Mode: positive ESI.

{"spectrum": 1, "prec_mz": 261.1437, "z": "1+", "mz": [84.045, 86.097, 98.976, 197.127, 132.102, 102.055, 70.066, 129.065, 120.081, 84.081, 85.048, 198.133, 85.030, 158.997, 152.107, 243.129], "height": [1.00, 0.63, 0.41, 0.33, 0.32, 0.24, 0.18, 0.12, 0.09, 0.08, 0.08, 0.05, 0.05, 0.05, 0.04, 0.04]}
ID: Likely formula C11H20N2O5 ([M+H]+, ion C11H21N2O5+). Class: Carboxylic acids and derivatives. (p = 0.97). Observed at 0.6 min.
Structure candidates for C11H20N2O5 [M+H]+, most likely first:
  Glu-Leu, CC(C)CC(NC(=O)C(N)CCC(=O)O)C(=O)O: 0.50
  glutamylisoleucine, CCC(C)C(NC(=O)C(N)CCC(=O)O)C(=O)O: 0.04
  something else: 0.46
Fragment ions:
  84.045 C4H6NO+ (loss of C7H15NO4)
  84.081 C5H10N+ (loss of C6H11NO5)
  86.097 C5H12N+ (loss of C6H9NO5)
  102.055 C4H8NO2+ (loss of C7H13NO3)
  120.081 C8H10N+ (loss of C3H11NO5)
  129.065 C5H9N2O2+ (loss of C6H12O3)
  132.102 C6H14NO2+ (loss of C5H7NO3)
  152.107 C9H14NO+ (loss of C2H7NO4)
  197.127 C10H17N2O2+ (loss of CH2O2 + H2O)

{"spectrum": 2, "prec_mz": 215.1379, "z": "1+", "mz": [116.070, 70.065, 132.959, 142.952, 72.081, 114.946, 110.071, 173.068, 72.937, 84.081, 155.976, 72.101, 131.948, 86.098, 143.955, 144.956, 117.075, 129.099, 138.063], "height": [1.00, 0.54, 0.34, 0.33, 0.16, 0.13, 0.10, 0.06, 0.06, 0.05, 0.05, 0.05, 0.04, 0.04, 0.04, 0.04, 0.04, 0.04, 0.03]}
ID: Likely formula C10H18N2O3 ([M+H]+, ion C10H19N2O3+). Class: Carboxylic acids and derivatives. (p = 0.90). Observed at 0.6 min.
Structure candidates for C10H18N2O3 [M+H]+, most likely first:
  Valylproline, CC(C)C(N)C(=O)N1CCCC1C(=O)O: 0.07
  1-[2-(propan-2-ylamino)acetyl]pyrrolidine-2-carboxylic acid, CC(C)NCC(=O)N1CCCC1C(=O)O: 0.04
  something else: 0.89
Fragment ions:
  70.065 C4H8N+ (loss of C6H11NO3)
  72.081 C4H10N+ (loss of C6H9NO3)
  84.081 C5H10N+ (loss of C5H9NO3)
  116.070 C5H10NO2+ (loss of C5H9NO)

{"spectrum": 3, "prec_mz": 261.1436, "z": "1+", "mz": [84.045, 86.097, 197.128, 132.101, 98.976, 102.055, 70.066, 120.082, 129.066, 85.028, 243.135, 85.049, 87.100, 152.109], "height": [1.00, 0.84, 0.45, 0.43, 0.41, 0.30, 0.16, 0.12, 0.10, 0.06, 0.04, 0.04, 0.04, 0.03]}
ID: Likely formula C11H20N2O5 ([M+H]+, ion C11H21N2O5+). (p = 0.97). Observed at 0.6 min.
Structure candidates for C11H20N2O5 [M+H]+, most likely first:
  Glu-Leu, CC(C)CC(NC(=O)C(N)CCC(=O)O)C(=O)O: 0.50
  glutamylisoleucine, CCC(C)C(NC(=O)C(N)CCC(=O)O)C(=O)O: 0.04
  something else: 0.46
Fragment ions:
  70.066 C4H8N+ (loss of C7H13NO5)
  84.045 C4H6NO+ (loss of C7H15NO4)
  85.028 C4H5O2+ (loss of C7H16N2O3)
  86.097 C5H12N+ (loss of C6H9NO5)
  102.055 C4H8NO2+ (loss of C7H13NO3)
  120.082 C8H10N+ (loss of C3H11NO5)
  129.066 C5H9N2O2+ (loss of C6H12O3)
  132.101 C6H14NO2+ (loss of C5H7NO3)
  197.128 C10H17N2O2+ (loss of CH2O2 + H2O)
  243.135 C11H19N2O4+ (loss of H2O)

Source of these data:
Acquired on: impact
Study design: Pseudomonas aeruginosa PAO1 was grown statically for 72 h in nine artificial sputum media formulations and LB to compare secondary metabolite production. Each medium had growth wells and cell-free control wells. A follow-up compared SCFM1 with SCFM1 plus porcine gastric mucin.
Sample metadata: time: 72 h; medium: Cordwell artificial sputum medium; run type: medium control; setting: static 24-well plate, 37 C
Title: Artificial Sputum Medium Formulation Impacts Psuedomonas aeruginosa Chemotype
